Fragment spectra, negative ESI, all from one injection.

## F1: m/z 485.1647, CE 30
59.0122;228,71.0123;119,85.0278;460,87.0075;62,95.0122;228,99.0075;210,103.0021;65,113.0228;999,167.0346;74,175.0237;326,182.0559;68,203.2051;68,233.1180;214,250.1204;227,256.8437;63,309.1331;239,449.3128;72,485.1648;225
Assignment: Composition C22H29O12-; not identified further. (p = 1.00). RT 410 s.
Fragment ions: 59.0122: C2H3O2-; 71.0123: C3H3O2-; 85.0278: C4H5O2-; 87.0075: C3H3O3-; 95.0122: C5H3O2-; 99.0075: C4H3O3-; 103.0021: C3H3O4-; 113.0228: C5H5O3-; 175.0237: C6H7O6-; 250.1204: C14H18O4-•; 309.1331: C16H21O6-; 485.1648: C22H29O12- (precursor)

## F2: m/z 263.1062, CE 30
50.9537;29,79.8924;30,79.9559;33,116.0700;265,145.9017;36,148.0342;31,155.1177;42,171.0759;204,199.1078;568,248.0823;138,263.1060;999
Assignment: Likely formula C10H20N2O4S ([M-H]-, ion C10H19N2O4S-). (p = 0.98). RT 491 s.
Possible structures for C10H20N2O4S [M-H]- (probability): CC(C)C(N)C(=O)NC(CC[S+](C)[O-])C(=O)O (0.19); CC(C)C(NC(=O)C(N)CCS(C)=O)C(=O)O (in silico) (0.13); none of these (0.68)
Fragment ions: 116.0700: C5H10NO2-; 155.1177: C8H15N2O-; 171.0759: C7H11N2O3- loss of C3H8OS; 199.1078: C9H15N2O3- loss of CH4OS; 263.1060: C10H19N2O4S- (precursor)

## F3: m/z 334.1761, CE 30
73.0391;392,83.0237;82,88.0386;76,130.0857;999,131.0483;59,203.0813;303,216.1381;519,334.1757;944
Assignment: Composition C17H24N3O4-; not identified further. (p = 1.00). RT 401 s.
Fragment ions: 73.0391: C2H5N2O-; 83.0237: C3H3N2O-; 88.0386: C3H6NO2-; 130.0857: C6H12NO2-; 131.0483: C9H7O-; 203.0813: C11H11N2O2-; 216.1381: C14H18NO-; 334.1757: C17H24N3O4- (precursor)

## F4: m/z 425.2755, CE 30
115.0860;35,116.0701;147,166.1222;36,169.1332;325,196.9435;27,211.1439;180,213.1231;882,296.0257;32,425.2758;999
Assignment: Composition C21H37N4O5-; not identified further. (p = 1.00). RT 383 s.
Fragment ions: 116.0701: C5H10NO2-; 166.1222: C10H16NO-; 169.1332: C9H17N2O-; 211.1439: C11H19N2O2-; 213.1231: C10H17N2O3-; 425.2758: C21H37N4O5- (precursor)

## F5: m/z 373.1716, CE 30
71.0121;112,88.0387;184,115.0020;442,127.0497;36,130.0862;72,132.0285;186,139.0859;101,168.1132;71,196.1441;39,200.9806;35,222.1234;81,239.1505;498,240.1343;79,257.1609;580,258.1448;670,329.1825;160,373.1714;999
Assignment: Likely formula C15H26N4O7 ([M-H]-, ion C15H25N4O7-). (p = 0.93). RT 496 s.
Fragment ions: 71.0121: C3H3O2-; 88.0387: C3H6NO2-; 115.0020: C4H3O4-; 127.0497: C5H7N2O2-; 130.0862: C6H12NO2-; 132.0285: C4H6NO4-; 139.0859: C7H11N2O-; 168.1132: C8H14N3O-; 196.1441: C10H18N3O-; 222.1234: C11H16N3O2-; 373.1714: C15H25N4O7- (precursor)

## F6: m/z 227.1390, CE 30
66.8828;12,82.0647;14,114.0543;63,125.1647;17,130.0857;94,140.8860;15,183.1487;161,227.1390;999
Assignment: Likely formula C11H20N2O3 ([M-H]-, ion C11H19N2O3-). Class: Carboxylic acids and derivatives. (p = 0.97). RT 432 s.
Possible structures for C11H20N2O3 [M-H]- (probability): Leucylproline, CC(C)CC(N)C(=O)N1CCCC1C(=O)O (0.30); H-Ile-Pro-OH, CCC(C)C(N)C(=O)N1CCCC1C(=O)O (0.18); none of these (0.52)
Fragment ions: 82.0647: C5H8N-; 114.0543: C5H8NO2-; 130.0857: C6H12NO2- loss of C5H7NO; 183.1487: C10H19N2O- loss of CO2; 227.1390: C11H19N2O3- (precursor)

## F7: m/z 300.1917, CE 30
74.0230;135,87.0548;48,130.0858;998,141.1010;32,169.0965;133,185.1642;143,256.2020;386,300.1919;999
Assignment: Likely formula C14H27N3O4 ([M-H]-, ion C14H26N3O4-). (p = 0.97). RT 428 s.
Possible structures for C14H27N3O4 [M-H]- (probability): Ala-Val-Leu, CC(C)CC(NC(=O)C(NC(=O)C(C)N)C(C)C)C(=O)O (0.23); Ala-Val-Ile, CCC(C)C(NC(=O)C(NC(=O)C(C)N)C(C)C)C(=O)O (0.17); none of these (0.60)
Fragment ions: 74.0230: C2H4NO2-; 87.0548: C3H7N2O-; 130.0858: C6H12NO2-; 169.0965: C8H13N2O2-; 185.1642: C10H21N2O-; 256.2020: C13H26N3O2- loss of CO2; 300.1919: C14H26N3O4- (precursor)

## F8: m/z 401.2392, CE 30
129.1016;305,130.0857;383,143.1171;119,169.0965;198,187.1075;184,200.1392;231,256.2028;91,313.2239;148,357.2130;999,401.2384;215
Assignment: Likely formula C18H34N4O6 ([M-H]-, ion C18H33N4O6-). (p = 0.99). RT 438 s.
Fragment ions: 129.1016: C6H13N2O-; 130.0857: C6H12NO2-; 143.1171: C7H15N2O-; 169.0965: C8H13N2O2-; 187.1075: C8H15N2O3-; 200.1392: C9H18N3O2-; 357.2130: C16H29N4O5- loss of C2H4O; 401.2384: C18H33N4O6- (precursor)

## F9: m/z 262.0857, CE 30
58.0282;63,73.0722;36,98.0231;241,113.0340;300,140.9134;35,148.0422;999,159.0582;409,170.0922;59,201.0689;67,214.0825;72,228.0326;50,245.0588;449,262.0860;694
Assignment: Composition C9H16N3O4S-; not identified further. (p = 1.00). RT 495 s.
Fragment ions: 58.0282: C2H4NO-; 98.0231: C4H4NO2-; 113.0340: C4H5N2O2-; 148.0422: C5H10NO2S-; 159.0582: C6H11N2OS-; 170.0922: C7H12N3O2- loss of C2H4O2S; 201.0689: C8H13N2O2S- loss of CH3NO2; 214.0825: C8H12N3O4- loss of CH4S; 245.0588: C9H13N2O4S- loss of NH3; 262.0860: C9H16N3O4S- (precursor)

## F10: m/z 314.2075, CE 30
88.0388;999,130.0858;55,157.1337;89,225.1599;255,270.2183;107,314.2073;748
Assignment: Composition C15H28N3O4-; not identified further. (p = 1.00). RT 401 s.
Fragment ions: 88.0388: C3H6NO2-; 130.0858: C6H12NO2-; 157.1337: C8H17N2O-; 225.1599: C12H21N2O2- loss of C3H7NO2; 314.2073: C15H28N3O4- (precursor)

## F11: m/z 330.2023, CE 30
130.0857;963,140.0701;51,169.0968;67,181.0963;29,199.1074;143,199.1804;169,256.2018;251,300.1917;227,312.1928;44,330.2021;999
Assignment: Composition C15H28N3O5-; not identified further. (p = 1.00). RT 420 s.
Fragment ions: 130.0857: C6H12NO2-; 140.0701: C7H10NO2-; 169.0968: C8H13N2O2-; 199.1074: C9H15N2O3-; 199.1804: C11H23N2O-; 300.1917: C14H26N3O4- loss of CH2O; 330.2021: C15H28N3O5- (precursor)

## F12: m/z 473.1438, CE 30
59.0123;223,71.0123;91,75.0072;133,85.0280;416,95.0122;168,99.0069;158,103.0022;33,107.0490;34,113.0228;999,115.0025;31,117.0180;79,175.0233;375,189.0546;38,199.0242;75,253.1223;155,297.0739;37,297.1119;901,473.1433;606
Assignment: Composition C24H25O10-; not identified further. (p = 0.99). RT 364 s.
Fragment ions: 59.0123: C2H3O2-; 71.0123: C3H3O2-; 75.0072: C2H3O3-; 85.0280: C4H5O2-; 95.0122: C5H3O2-; 99.0069: C4H3O3-; 113.0228: C5H5O3-; 117.0180: C4H5O4-; 175.0233: C6H7O6-; 199.0242: C8H7O6-; 253.1223: C17H17O2-; 297.1119: C18H17O4-; 473.1433: C24H25O10- (precursor)

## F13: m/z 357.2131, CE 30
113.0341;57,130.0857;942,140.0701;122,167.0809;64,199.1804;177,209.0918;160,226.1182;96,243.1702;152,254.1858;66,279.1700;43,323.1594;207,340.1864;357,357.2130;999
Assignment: Composition C16H29N4O5-; not identified further. (p = 1.00). RT 420 s.
Fragment ions: 113.0341: C4H5N2O2-; 130.0857: C6H12NO2-; 140.0701: C7H10NO2-; 167.0809: C8H11N2O2-; 199.1804: C11H23N2O-; 209.0918: C10H13N2O3-; 226.1182: C10H16N3O3-; 243.1702: C12H23N2O3-; 254.1858: C13H24N3O2-; 279.1700: C15H23N2O3- loss of CH6N2O2; 340.1864: C16H26N3O5- loss of NH3; 357.2130: C16H29N4O5- (precursor)

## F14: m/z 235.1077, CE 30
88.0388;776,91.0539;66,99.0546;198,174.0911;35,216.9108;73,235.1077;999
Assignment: Likely formula C12H16N2O3 ([M-H]-, ion C12H15N2O3-). (p = 0.96). RT 443 s.
Fragment ions: 88.0388: C3H6NO2-; 91.0539: C7H7-; 99.0546: C4H7N2O-; 174.0911: C11H12NO- loss of CH3NO2; 235.1077: C12H15N2O3- (precursor)

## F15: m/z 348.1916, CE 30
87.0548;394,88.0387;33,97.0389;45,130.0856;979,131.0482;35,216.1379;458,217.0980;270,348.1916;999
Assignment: Composition C18H26N3O4-; not identified further. (p = 1.00). RT 393 s.
Fragment ions: 87.0548: C3H7N2O-; 97.0389: C4H5N2O-; 130.0856: C6H12NO2-; 216.1379: C14H18NO-; 348.1916: C18H26N3O4- (precursor)

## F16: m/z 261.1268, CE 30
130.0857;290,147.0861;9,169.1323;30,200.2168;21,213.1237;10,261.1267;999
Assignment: Likely formula C11H22N2O3S ([M-H]-, ion C11H21N2O3S-). Class: Carboxylic acids and derivatives. (p = 1.00). RT 389 s.
Possible structures for C11H22N2O3S [M-H]- (probability): methionylisoleucine, CCC(C)C(NC(=O)C(N)CCSC)C(=O)O (0.08); Met-Leu, CSCCC(N)C(=O)NC(CC(C)C)C(=O)O (0.06); none of these (0.86)
Fragment ions: 130.0857: C6H12NO2-; 169.1323: C9H17N2O- loss of C2H4O2S; 261.1267: C11H21N2O3S- (precursor)

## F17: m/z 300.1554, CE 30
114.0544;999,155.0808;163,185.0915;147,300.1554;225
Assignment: Likely formula C13H23N3O5 ([M-H]-, ion C13H22N3O5-). (p = 1.00). RT 480 s.
Possible structures for C13H23N3O5 [M-H]- (probability): Ser-Val-Pro, CC(C)C(NC(=O)C(N)CO)C(=O)N1CCCC1C(=O)O (0.48); none of these (0.52)
Fragment ions: 114.0544: C5H8NO2-; 155.0808: C7H11N2O2-; 185.0915: C8H13N2O3-; 300.1554: C13H22N3O5- (precursor)

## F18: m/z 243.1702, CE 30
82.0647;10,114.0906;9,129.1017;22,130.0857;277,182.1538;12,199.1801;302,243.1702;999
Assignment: Composition C12H23N2O3-; not identified further. (p = 1.00). RT 372 s.
Fragment ions: 129.1017: C6H13N2O-; 130.0857: C6H12NO2-; 199.1801: C11H23N2O- loss of CO2; 243.1702: C12H23N2O3- (precursor)

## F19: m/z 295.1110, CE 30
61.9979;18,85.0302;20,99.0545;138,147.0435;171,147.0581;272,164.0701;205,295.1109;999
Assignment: Composition C14H19N2O3S-; not identified further. (p = 1.00). RT 390 s.
Fragment ions: 99.0545: C4H7N2O-; 147.0435: C9H7O2-; 147.0581: C5H11N2OS-; 164.0701: C9H10NO2-; 295.1109: C14H19N2O3S- (precursor)

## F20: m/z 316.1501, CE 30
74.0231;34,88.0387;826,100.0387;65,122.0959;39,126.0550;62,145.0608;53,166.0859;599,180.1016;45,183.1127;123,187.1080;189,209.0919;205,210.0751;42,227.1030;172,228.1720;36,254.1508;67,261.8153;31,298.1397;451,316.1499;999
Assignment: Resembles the [M-H]- spectrum of Glu-Val-Phe (CC(C)C(NC(=O)C(N)CCC(=O)O)C(=O)NC(Cc1ccccc1)C(=O)O, m/z 392.1827); the precursor differs by -C6H4. Formula C13H23N3O6, [M-H]-. Treat the relationship as a lead only. RT 495 s.
Fragment ions: 88.0387: C3H6NO2-; 100.0387: C4H6NO2-; 122.0959: C8H12N-; 126.0550: C6H8NO2-; 145.0608: C5H9N2O3-; 166.0859: C9H12NO2-; 183.1127: C9H15N2O2-; 187.1080: C8H15N2O3-; 209.0919: C10H13N2O3-; 210.0751: C10H12NO4-; 227.1030: C10H15N2O4- loss of C3H7NO2; 298.1397: C13H20N3O5- loss of H2O; 316.1499: C13H22N3O6- (precursor)

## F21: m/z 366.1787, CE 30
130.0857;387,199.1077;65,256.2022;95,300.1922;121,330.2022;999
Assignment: Likely formula C15H29N3O5 ([M+Cl]-, ion C15H29ClN3O5-). (p = 0.93). RT 420 s.
Possible structures for C15H29N3O5 [M+Cl]- (probability): Ser-Ile-Leu, CCC(C)C(NC(=O)C(N)CO)C(=O)NC(CC(C)C)C(=O)O (0.08); Ser-Leu-Leu, CC(C)CC(NC(=O)C(CC(C)C)NC(=O)C(N)CO)C(=O)O (0.05); none of these (0.87)
Fragment ions: 130.0857: C6H12NO2-; 199.1077: C9H15N2O3-; 256.2022: C13H26N3O2-; 330.2022: C15H28N3O5- loss of HCl

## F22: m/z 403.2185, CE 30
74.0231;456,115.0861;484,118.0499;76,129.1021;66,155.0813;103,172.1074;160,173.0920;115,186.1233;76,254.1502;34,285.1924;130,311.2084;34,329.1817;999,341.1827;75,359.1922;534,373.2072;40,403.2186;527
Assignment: Composition C17H31N4O7-; not identified further. (p = 0.99). RT 489 s.
Fragment ions: 74.0231: C2H4NO2-; 115.0861: C5H11N2O-; 118.0499: C4H8NO3-; 129.1021: C6H13N2O-; 155.0813: C7H11N2O2-; 172.1074: C7H14N3O2-; 173.0920: C7H13N2O3-; 186.1233: C8H16N3O2-; 359.1922: C15H27N4O6- loss of C2H4O; 373.2072: C16H29N4O6- loss of CH2O; 403.2186: C17H31N4O7- (precursor)

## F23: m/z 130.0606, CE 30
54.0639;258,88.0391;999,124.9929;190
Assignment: Composition C4H8N3O2-; not identified further. May be an in-source fragment. (p = 0.98). RT 491 s.
Fragment ions: 88.0391: C3H6NO2- loss of CH2N2

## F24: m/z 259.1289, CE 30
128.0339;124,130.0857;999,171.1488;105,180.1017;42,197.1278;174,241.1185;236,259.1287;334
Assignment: Likely formula C11H20N2O5 ([M-H]-, ion C11H19N2O5-). (p = 1.00). RT 478 s.
Possible structures for C11H20N2O5 [M-H]- (probability): Glu-Leu, CC(C)CC(NC(=O)C(N)CCC(=O)O)C(=O)O (0.22); glutamylisoleucine, CCC(C)C(NC(=O)C(N)CCC(=O)O)C(=O)O (0.11); none of these (0.67)
Fragment ions: 128.0339: C5H6NO3-; 130.0857: C6H12NO2-; 171.1488: C9H19N2O- loss of C2O4; 180.1017: C10H14NO2- loss of CH5NO3; 197.1278: C10H17N2O2- loss of CH2O3; 241.1185: C11H17N2O4- loss of H2O; 259.1287: C11H19N2O5- (precursor)

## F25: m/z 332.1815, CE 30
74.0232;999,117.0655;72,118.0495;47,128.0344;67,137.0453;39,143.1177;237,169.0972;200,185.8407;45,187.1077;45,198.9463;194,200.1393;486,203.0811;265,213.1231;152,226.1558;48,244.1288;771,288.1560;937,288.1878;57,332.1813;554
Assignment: Likely formula C14H27N3O6 ([M-H]-, ion C14H26N3O6-). (p = 0.98). RT 479 s.
Fragment ions: 74.0232: C2H4NO2-; 117.0655: C4H9N2O2-; 118.0495: C4H8NO3-; 128.0344: C5H6NO3-; 143.1177: C7H15N2O-; 169.0972: C8H13N2O2-; 187.1077: C8H15N2O3-; 200.1393: C9H18N3O2-; 203.0811: C11H11N2O2-; 213.1231: C10H17N2O3-; 244.1288: C10H18N3O4- loss of C4H8O2; 288.1878: C13H26N3O4- loss of CO2; 332.1813: C14H26N3O6- (precursor)

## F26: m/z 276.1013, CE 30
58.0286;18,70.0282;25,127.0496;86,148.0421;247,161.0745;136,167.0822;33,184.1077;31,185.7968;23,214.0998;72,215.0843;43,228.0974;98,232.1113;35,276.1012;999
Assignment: Likely formula C10H19N3O4S ([M-H]-, ion C10H18N3O4S-). (p = 0.99). RT 492 s.
Possible structures for C10H19N3O4S [M-H]- (probability): Gln-Met, CSCCC(NC(=O)C(N)CCC(N)=O)C(=O)O (0.49); none of these (0.51)
Fragment ions: 58.0286: C2H4NO-; 70.0282: C3H4NO-; 127.0496: C5H7N2O2-; 148.0421: C5H10NO2S-; 161.0745: C6H13N2OS-; 167.0822: C8H11N2O2-; 184.1077: C8H14N3O2- loss of C2H4O2S; 214.0998: C9H16N3OS- loss of CH2O3; 215.0843: C9H15N2O2S- loss of CH3NO2; 228.0974: C9H14N3O4- loss of CH4S; 232.1113: C9H18N3O2S- loss of CO2; 276.1012: C10H18N3O4S- (precursor)

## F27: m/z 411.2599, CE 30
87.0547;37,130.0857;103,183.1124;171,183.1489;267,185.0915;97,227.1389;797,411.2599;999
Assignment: Composition C20H35N4O5-; not identified further. (p = 0.96). RT 403 s.
Fragment ions: 87.0547: C3H7N2O-; 130.0857: C6H12NO2-; 183.1124: C9H15N2O2-; 183.1489: C10H19N2O-; 185.0915: C8H13N2O3-; 227.1389: C11H19N2O3-; 411.2599: C20H35N4O5- (precursor)

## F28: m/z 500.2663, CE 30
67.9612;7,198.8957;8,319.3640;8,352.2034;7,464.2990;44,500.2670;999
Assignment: No confident match or formula. RT 386 s.

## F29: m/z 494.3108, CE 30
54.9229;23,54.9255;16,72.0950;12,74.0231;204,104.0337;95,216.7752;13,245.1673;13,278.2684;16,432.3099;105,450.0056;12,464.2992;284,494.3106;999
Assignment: Composition C27H44NO7-; not identified further. (p = 1.00). RT 405 s.
Fragment ions: 74.0231: C2H4NO2-; 104.0337: C3H6NO3-; 432.3099: C26H42NO4- loss of CH2O3; 464.2992: C26H42NO6- loss of CH2O; 494.3106: C27H44NO7- (precursor)

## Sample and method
Species: Homo sapiens
Instrument: Thermo Q Exactive Plus Orbitrap
Sample metadata: material: jejunum lumen supernatant; method: HILIC, negative mode; time: time point 3; factor: Time point 3
Title: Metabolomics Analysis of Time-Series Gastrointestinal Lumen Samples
